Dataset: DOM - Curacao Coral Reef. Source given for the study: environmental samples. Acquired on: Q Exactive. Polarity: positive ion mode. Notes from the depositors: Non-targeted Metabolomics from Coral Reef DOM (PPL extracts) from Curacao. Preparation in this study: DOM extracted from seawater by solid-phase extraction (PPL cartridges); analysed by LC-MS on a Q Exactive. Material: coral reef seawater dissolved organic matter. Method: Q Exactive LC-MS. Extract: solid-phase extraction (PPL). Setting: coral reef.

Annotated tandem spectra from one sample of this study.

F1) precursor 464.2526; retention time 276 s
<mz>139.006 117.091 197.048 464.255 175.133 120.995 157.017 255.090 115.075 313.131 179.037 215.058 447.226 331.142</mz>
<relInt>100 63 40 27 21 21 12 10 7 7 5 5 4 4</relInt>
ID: C18H42NO10S+; most likely C18H38O10S as [M+NH4]+. No structure assigned. Confidence 0.95.
Peaks: 115.075 C6H11O2+; 117.091 C6H13O2+; 120.995 C3H5O3S+; 139.006 C3H7O4S+; 157.017 C3H9O5S+; 175.133 C9H19O3+; 179.037 C6H11O4S+; 197.048 C6H13O5S+; 215.058 C6H15O6S+; 255.090 C9H19O6S+; 331.142 C12H27O8S+ (loss of C6H15NO2); 447.226 C18H39O10S+ (loss of NH3); 464.255 C18H42NO10S+ precursor

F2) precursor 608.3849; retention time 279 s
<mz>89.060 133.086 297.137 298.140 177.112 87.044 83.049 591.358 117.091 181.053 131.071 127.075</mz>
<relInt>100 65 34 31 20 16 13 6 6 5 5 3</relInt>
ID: Composition C26H58NO14+; not identified further. Likely class: Organooxygen compounds. Confidence 0.99.
Peaks: 83.049 C5H7O+; 87.044 C4H7O2+; 89.060 C4H9O2+; 117.091 C6H13O2+; 131.071 C6H11O3+; 133.086 C6H13O3+; 177.112 C8H17O4+; 297.137 C18H19NO3+•; 298.140 C15H22O6+•; 591.358 C26H55O14+ (loss of NH3)

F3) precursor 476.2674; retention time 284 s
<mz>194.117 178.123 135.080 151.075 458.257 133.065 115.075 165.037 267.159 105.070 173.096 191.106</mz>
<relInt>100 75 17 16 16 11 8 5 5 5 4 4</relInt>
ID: Level 4: C23H41NO7S | [M+H]+.
Peaks: 105.070 C8H9+; 115.075 C6H11O2+; 133.065 C9H9O+; 135.080 C9H11O+; 151.075 C9H11O2+; 165.037 C9H9OS+; 178.123 C11H16NO+; 194.117 C11H16NO2+; 267.159 C15H23O4+; 458.257 C23H40NO6S+ (loss of H2O)

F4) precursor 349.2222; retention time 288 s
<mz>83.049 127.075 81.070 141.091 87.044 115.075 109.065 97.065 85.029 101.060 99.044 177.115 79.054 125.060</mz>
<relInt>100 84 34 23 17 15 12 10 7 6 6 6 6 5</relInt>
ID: Composition C17H33O7+; not identified further. Confidence 0.91.
Peaks: 79.054 C6H7+; 81.070 C6H9+; 83.049 C5H7O+; 85.029 C4H5O2+; 87.044 C4H7O2+; 97.065 C6H9O+; 99.044 C5H7O2+; 101.060 C5H9O2+; 109.065 C7H9O+; 115.075 C6H11O2+; 125.060 C7H9O2+; 127.075 C7H11O2+; 141.091 C8H13O2+

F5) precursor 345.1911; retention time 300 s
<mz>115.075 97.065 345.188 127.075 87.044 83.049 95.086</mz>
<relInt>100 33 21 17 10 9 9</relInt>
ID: Composition C17H29O7+; not identified further. Confidence 0.99.
Peaks: 83.049 C5H7O+; 87.044 C4H7O2+; 95.086 C7H11+; 97.065 C6H9O+; 115.075 C6H11O2+; 127.075 C7H11O2+; 345.188 C17H29O7+ precursor

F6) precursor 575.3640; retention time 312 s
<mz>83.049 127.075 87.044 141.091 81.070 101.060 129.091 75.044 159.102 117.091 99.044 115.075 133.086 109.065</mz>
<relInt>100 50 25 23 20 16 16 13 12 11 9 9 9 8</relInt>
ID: Composition C26H55O13+; not identified further. Another ion of the same compound would help confirm this. Confidence 0.96.
Peaks: 75.044 C3H7O2+; 81.070 C6H9+; 83.049 C5H7O+; 87.044 C4H7O2+; 99.044 C5H7O2+; 101.060 C5H9O2+; 109.065 C7H9O+; 115.075 C6H11O2+; 117.091 C6H13O2+; 127.075 C7H11O2+; 129.091 C7H13O2+; 133.086 C6H13O3+; 141.091 C8H13O2+; 159.102 C8H15O3+

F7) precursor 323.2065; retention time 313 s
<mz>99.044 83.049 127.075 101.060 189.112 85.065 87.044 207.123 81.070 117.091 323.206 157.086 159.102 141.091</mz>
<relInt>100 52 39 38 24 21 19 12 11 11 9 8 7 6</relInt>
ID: Composition C15H31O7+; not identified further. Confidence 0.93.
Peaks: 81.070 C6H9+; 83.049 C5H7O+; 85.065 C5H9O+; 87.044 C4H7O2+; 99.044 C5H7O2+; 101.060 C5H9O2+; 117.091 C6H13O2+; 127.075 C7H11O2+ (loss of C8H20O5); 141.091 C8H13O2+ (loss of C7H18O5); 157.086 C8H13O3+ (loss of C7H18O4); 159.102 C8H15O3+ (loss of C7H16O4); 189.112 C9H17O4+ (loss of C6H14O3); 207.123 C9H19O5+ (loss of C6H12O2); 323.206 C15H31O7+ precursor

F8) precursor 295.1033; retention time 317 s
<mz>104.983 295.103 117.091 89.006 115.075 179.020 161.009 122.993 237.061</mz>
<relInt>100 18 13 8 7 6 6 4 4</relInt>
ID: Composition C12H23O4S2+; not identified further. Another ion of the same compound would help confirm this. Confidence 0.92.
Peaks: 89.006 C3H5OS+; 104.983 C3H5S2+ (loss of C9H18O4); 115.075 C6H11O2+ (loss of C6H12O2S2); 117.091 C6H13O2+ (loss of C6H10O2S2); 122.993 C3H7OS2+ (loss of C9H16O3); 161.009 C6H9OS2+ (loss of C6H14O3); 179.020 C6H11O2S2+ (loss of C6H12O2); 295.103 C12H23O4S2+ precursor

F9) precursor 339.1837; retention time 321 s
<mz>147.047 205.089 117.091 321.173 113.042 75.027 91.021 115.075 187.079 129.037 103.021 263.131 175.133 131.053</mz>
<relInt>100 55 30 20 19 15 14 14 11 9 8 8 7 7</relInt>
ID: Best ion formula, uncertain: C15H31O6S+. Another ion of the same compound would help confirm this. Confidence 0.80.
Peaks: 75.027 C3H7S+; 91.021 C3H7OS+; 103.021 C4H7OS+; 113.042 C6H9S+; 115.075 C6H11O2+; 117.091 C6H13O2+; 129.037 C6H9OS+; 131.053 C6H11OS+; 147.047 C6H11O2S+ (loss of C9H20O4); 175.133 C9H19O3+ (loss of C6H12O3S); 205.089 C9H17O3S+ (loss of C6H14O3); 263.131 C12H23O4S+ (loss of C3H8O2); 321.173 C15H29O5S+ (loss of H2O)

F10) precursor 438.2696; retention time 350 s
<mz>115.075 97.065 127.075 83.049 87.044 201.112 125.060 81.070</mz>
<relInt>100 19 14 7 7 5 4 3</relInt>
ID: C20H40NO9+; most likely C20H36O9 as [M+NH4]+. No structure assigned. Confidence 0.93.
Peaks: 83.049 C5H7O+; 87.044 C4H7O2+; 97.065 C6H9O+; 115.075 C6H11O2+; 127.075 C7H11O2+; 201.112 C10H17O4+

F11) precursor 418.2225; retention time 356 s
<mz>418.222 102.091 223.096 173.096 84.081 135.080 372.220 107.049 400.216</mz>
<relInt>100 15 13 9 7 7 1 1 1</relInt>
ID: Composition C23H32NO6+; not identified further. Likely class: Benzene and substituted derivatives. Confidence 0.99.
Peaks: 84.081 C5H10N+; 102.091 C5H12NO+; 107.049 C7H7O+; 135.080 C9H11O+; 173.096 C12H13O+; 223.096 C12H15O4+ (loss of C11H17NO2); 418.222 C23H32NO6+ precursor

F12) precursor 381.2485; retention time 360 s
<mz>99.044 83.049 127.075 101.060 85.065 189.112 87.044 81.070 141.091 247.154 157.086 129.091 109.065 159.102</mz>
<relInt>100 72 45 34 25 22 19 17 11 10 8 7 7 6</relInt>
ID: C18H37O8+; most likely C18H36O8 as [M+H]+. No structure assigned. Confidence 0.98.
Peaks: 81.070 C6H9+; 83.049 C5H7O+; 85.065 C5H9O+; 87.044 C4H7O2+; 99.044 C5H7O2+; 101.060 C5H9O2+; 109.065 C7H9O+; 127.075 C7H11O2+; 129.091 C7H13O2+; 141.091 C8H13O2+; 157.086 C8H13O3+; 159.102 C8H15O3+; 189.112 C9H17O4+ (loss of C9H20O4); 247.154 C12H23O5+ (loss of C6H14O3)

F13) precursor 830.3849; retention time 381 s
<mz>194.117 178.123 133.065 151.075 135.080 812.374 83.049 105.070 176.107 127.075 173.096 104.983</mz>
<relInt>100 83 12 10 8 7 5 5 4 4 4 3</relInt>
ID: Unassigned.

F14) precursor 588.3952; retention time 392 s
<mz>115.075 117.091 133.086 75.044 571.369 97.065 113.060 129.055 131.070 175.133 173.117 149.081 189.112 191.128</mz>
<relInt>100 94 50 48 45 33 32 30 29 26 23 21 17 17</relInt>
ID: C27H58NO12+; most likely C27H54O12 as [M+NH4]+. No structure assigned. Confidence 0.99.
Peaks: 75.044 C3H7O2+; 97.065 C6H9O+; 113.060 C6H9O2+; 115.075 C6H11O2+; 117.091 C6H13O2+; 129.055 C6H9O3+; 131.070 C6H11O3+; 133.086 C6H13O3+; 149.081 C6H13O4+; 173.117 C9H17O3+; 175.133 C9H19O3+; 189.112 C9H17O4+; 191.128 C9H19O4+; 571.369 C27H55O12+ (loss of NH3)

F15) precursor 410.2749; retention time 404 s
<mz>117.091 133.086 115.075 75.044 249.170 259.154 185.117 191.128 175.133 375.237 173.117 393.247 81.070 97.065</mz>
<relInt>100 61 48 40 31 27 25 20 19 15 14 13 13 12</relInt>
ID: C19H40NO8+; most likely C19H36O8 as [M+NH4]+. No structure assigned. Confidence 0.98.
Peaks: 75.044 C3H7O2+; 81.070 C6H9+; 97.065 C6H9O+; 115.075 C6H11O2+; 117.091 C6H13O2+; 133.086 C6H13O3+; 173.117 C9H17O3+; 175.133 C9H19O3+; 185.117 C10H17O3+; 191.128 C9H19O4+; 249.170 C12H25O5+ (loss of C7H15NO3); 375.237 C19H35O7+ (loss of H2O + NH3); 393.247 C19H37O8+ (loss of NH3)

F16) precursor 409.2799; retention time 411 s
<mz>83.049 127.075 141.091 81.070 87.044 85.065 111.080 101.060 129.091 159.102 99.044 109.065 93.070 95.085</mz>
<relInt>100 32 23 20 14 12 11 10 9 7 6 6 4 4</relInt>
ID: C20H41O8+; most likely C20H40O8 as [M+H]+. No structure assigned. Likely class: Organooxygen compounds. Confidence 0.90.
Peaks: 81.070 C6H9+; 83.049 C5H7O+; 85.065 C5H9O+; 87.044 C4H7O2+; 93.070 C7H9+; 99.044 C5H7O2+; 101.060 C5H9O2+; 109.065 C7H9O+; 111.080 C7H11O+; 127.075 C7H11O2+; 129.091 C7H13O2+; 141.091 C8H13O2+; 159.102 C8H15O3+

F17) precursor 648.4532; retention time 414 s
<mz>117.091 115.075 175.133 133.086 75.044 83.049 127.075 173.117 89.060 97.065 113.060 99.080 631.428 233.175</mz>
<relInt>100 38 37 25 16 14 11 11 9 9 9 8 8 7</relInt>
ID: C30H66NO13+; most likely C30H62O13 as [M+NH4]+. No structure assigned. Confidence 0.98.
Peaks: 75.044 C3H7O2+; 83.049 C5H7O+; 89.060 C4H9O2+; 97.065 C6H9O+; 99.080 C6H11O+; 113.060 C6H9O2+; 115.075 C6H11O2+; 117.091 C6H13O2+; 127.075 C7H11O2+; 133.086 C6H13O3+; 173.117 C9H17O3+; 175.133 C9H19O3+; 233.175 C12H25O4+; 631.428 C30H63O13+ (loss of NH3)

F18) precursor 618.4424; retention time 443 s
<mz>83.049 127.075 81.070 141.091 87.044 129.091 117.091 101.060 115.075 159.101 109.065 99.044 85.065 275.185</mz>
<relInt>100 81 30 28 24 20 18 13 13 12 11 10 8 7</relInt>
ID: C29H64NO12+; most likely C29H60O12 as [M+NH4]+. No structure assigned. Confidence 0.95.
Peaks: 81.070 C6H9+; 83.049 C5H7O+; 85.065 C5H9O+; 87.044 C4H7O2+; 99.044 C5H7O2+; 101.060 C5H9O2+; 109.065 C7H9O+; 115.075 C6H11O2+; 117.091 C6H13O2+; 127.075 C7H11O2+; 129.091 C7H13O2+; 141.091 C8H13O2+; 159.101 C8H15O3+; 275.185 C14H27O5+

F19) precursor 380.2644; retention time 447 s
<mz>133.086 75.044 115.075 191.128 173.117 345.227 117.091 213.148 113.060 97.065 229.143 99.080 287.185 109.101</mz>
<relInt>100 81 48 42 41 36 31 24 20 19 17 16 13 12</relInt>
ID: C18H38NO7+; most likely C18H34O7 as [M+NH4]+. No structure assigned. Confidence 0.98.
Peaks: 75.044 C3H7O2+; 97.065 C6H9O+; 99.080 C6H11O+; 109.101 C8H13+; 113.060 C6H9O2+; 115.075 C6H11O2+; 117.091 C6H13O2+; 133.086 C6H13O3+; 173.117 C9H17O3+; 191.128 C9H19O4+ (loss of C9H19NO3); 287.185 C15H27O5+ (loss of C3H11NO2); 345.227 C18H33O6+ (loss of H2O + NH3)

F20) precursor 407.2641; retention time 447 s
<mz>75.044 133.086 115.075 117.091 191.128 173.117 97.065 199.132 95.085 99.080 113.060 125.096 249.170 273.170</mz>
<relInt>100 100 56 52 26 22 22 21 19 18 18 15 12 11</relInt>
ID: C20H39O8+; most likely C20H38O8 as [M+H]+. No structure assigned. Confidence 0.85.
Peaks: 75.044 C3H7O2+; 95.085 C7H11+; 97.065 C6H9O+; 99.080 C6H11O+; 113.060 C6H9O2+; 115.075 C6H11O2+; 117.091 C6H13O2+; 125.096 C8H13O+; 133.086 C6H13O3+; 173.117 C9H17O3+; 191.128 C9H19O4+; 199.132 C11H19O3+; 249.170 C12H25O5+ (loss of C8H14O3); 273.170 C14H25O5+ (loss of C6H14O3)

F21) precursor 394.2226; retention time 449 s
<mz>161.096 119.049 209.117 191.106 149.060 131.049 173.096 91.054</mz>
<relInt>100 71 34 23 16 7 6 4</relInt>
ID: Composition C21H32NO6+; not identified further. Likely class: Benzene and substituted derivatives. Confidence 0.99.
Peaks: 91.054 C7H7+; 119.049 C8H7O+; 131.049 C9H7O+; 149.060 C9H9O2+; 161.096 C11H13O+; 173.096 C12H13O+; 191.106 C12H15O2+; 209.117 C12H17O3+ (loss of C9H15NO3)

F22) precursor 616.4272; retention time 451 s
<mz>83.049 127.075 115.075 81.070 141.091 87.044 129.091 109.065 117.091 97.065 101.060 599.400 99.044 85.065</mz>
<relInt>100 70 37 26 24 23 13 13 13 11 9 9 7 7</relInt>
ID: C29H62NO12+; most likely C29H58O12 as [M+NH4]+. No structure assigned. Confidence 0.95.
Peaks: 81.070 C6H9+; 83.049 C5H7O+; 85.065 C5H9O+; 87.044 C4H7O2+; 97.065 C6H9O+; 99.044 C5H7O2+; 101.060 C5H9O2+; 109.065 C7H9O+; 115.075 C6H11O2+; 117.091 C6H13O2+; 127.075 C7H11O2+; 129.091 C7H13O2+; 141.091 C8H13O2+; 599.400 C29H59O12+ (loss of NH3)

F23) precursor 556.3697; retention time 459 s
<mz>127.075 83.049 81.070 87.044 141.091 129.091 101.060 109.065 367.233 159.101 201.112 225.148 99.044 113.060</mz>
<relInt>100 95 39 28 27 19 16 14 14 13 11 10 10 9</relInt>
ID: C26H54NO11+; most likely C26H50O11 as [M+NH4]+. No structure assigned. Confidence 0.96.
Peaks: 81.070 C6H9+; 83.049 C5H7O+; 87.044 C4H7O2+; 99.044 C5H7O2+; 101.060 C5H9O2+; 109.065 C7H9O+; 113.060 C6H9O2+; 127.075 C7H11O2+; 129.091 C7H13O2+; 141.091 C8H13O2+; 159.101 C8H15O3+; 201.112 C10H17O4+; 225.148 C13H21O3+; 367.233 C17H35O8+ (loss of C9H19NO3)

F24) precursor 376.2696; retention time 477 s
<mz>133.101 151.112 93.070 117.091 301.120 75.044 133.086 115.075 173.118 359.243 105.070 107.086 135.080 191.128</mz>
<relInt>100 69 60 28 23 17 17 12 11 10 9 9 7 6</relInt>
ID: C19H38NO6+; most likely C19H34O6 as [M+NH4]+. No structure assigned. Confidence 0.99.
Peaks: 75.044 C3H7O2+; 93.070 C7H9+; 105.070 C8H9+; 107.086 C8H11+; 115.075 C6H11O2+; 117.091 C6H13O2+; 133.086 C6H13O3+; 133.101 C10H13+; 135.080 C9H11O+; 151.112 C10H15O+; 173.118 C9H17O3+; 191.128 C9H19O4+ (loss of C10H19NO2); 359.243 C19H35O6+ (loss of NH3)

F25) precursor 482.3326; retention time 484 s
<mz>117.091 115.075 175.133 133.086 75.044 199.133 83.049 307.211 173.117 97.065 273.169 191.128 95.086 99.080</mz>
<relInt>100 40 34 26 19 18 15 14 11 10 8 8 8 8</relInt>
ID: C23H48NO9+; most likely C23H44O9 as [M+NH4]+. No structure assigned. Confidence 0.98.
Peaks: 75.044 C3H7O2+; 83.049 C5H7O+; 95.086 C7H11+; 97.065 C6H9O+; 99.080 C6H11O+; 115.075 C6H11O2+; 117.091 C6H13O2+; 133.086 C6H13O3+; 173.117 C9H17O3+; 175.133 C9H19O3+; 191.128 C9H19O4+; 199.133 C11H19O3+; 307.211 C15H31O6+ (loss of C8H17NO3)

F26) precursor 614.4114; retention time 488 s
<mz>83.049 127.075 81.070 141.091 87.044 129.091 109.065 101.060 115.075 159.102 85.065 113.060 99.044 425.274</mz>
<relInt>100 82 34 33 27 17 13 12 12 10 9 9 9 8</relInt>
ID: C29H60NO12+; most likely C29H56O12 as [M+NH4]+. No structure assigned. Confidence 0.98.
Peaks: 81.070 C6H9+; 83.049 C5H7O+; 85.065 C5H9O+; 87.044 C4H7O2+; 99.044 C5H7O2+; 101.060 C5H9O2+; 109.065 C7H9O+; 113.060 C6H9O2+; 115.075 C6H11O2+; 127.075 C7H11O2+; 129.091 C7H13O2+; 141.091 C8H13O2+; 159.102 C8H15O3+; 425.274 C20H41O9+ (loss of C9H19NO3)

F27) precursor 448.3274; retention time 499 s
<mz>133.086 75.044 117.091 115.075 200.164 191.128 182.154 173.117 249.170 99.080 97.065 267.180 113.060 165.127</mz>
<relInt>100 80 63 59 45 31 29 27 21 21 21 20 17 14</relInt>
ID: Composition C23H46NO7+; not identified further. Confidence 0.98.
Peaks: 75.044 C3H7O2+; 97.065 C6H9O+; 99.080 C6H11O+; 113.060 C6H9O2+; 115.075 C6H11O2+; 117.091 C6H13O2+; 133.086 C6H13O3+; 165.127 C11H17O+; 173.117 C9H17O3+; 182.154 C11H20NO+; 191.128 C9H19O4+; 200.164 C11H22NO2+; 249.170 C12H25O5+ (loss of C11H21NO2); 267.180 C12H27O6+ (loss of C11H19NO)

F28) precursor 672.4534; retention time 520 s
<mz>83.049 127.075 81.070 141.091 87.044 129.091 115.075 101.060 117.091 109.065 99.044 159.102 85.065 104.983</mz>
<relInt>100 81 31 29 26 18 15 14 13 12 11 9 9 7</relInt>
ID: C32H66NO13+; most likely C32H62O13 as [M+NH4]+. No structure assigned. Likely class: Organooxygen compounds. Confidence 0.95.
Peaks: 81.070 C6H9+; 83.049 C5H7O+; 85.065 C5H9O+; 87.044 C4H7O2+; 99.044 C5H7O2+; 101.060 C5H9O2+; 104.983 C2HO5+; 109.065 C7H9O+; 115.075 C6H11O2+; 117.091 C6H13O2+; 127.075 C7H11O2+; 129.091 C7H13O2+; 141.091 C8H13O2+; 159.102 C8H15O3+

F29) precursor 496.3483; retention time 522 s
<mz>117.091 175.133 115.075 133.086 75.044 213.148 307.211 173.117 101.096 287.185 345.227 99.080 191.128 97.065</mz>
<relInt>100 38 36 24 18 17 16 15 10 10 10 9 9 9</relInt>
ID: C24H50NO9+; most likely C24H46O9 as [M+NH4]+. No structure assigned. Confidence 0.98.
Peaks: 75.044 C3H7O2+; 97.065 C6H9O+; 99.080 C6H11O+; 101.096 C6H13O+; 115.075 C6H11O2+; 117.091 C6H13O2+; 133.086 C6H13O3+; 173.117 C9H17O3+; 175.133 C9H19O3+; 191.128 C9H19O4+; 213.148 C12H21O3+; 307.211 C15H31O6+ (loss of C9H19NO3)

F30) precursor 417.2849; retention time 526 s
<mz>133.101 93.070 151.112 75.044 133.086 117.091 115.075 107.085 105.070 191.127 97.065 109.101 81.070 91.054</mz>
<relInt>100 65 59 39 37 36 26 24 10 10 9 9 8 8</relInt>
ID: Composition C22H41O7+; not identified further. Confidence 0.95.
Peaks: 75.044 C3H7O2+; 81.070 C6H9+; 91.054 C7H7+; 93.070 C7H9+; 97.065 C6H9O+; 105.070 C8H9+; 107.085 C8H11+; 109.101 C8H13+; 115.075 C6H11O2+; 117.091 C6H13O2+; 133.086 C6H13O3+; 133.101 C10H13+; 151.112 C10H15O+; 191.127 C9H19O4+
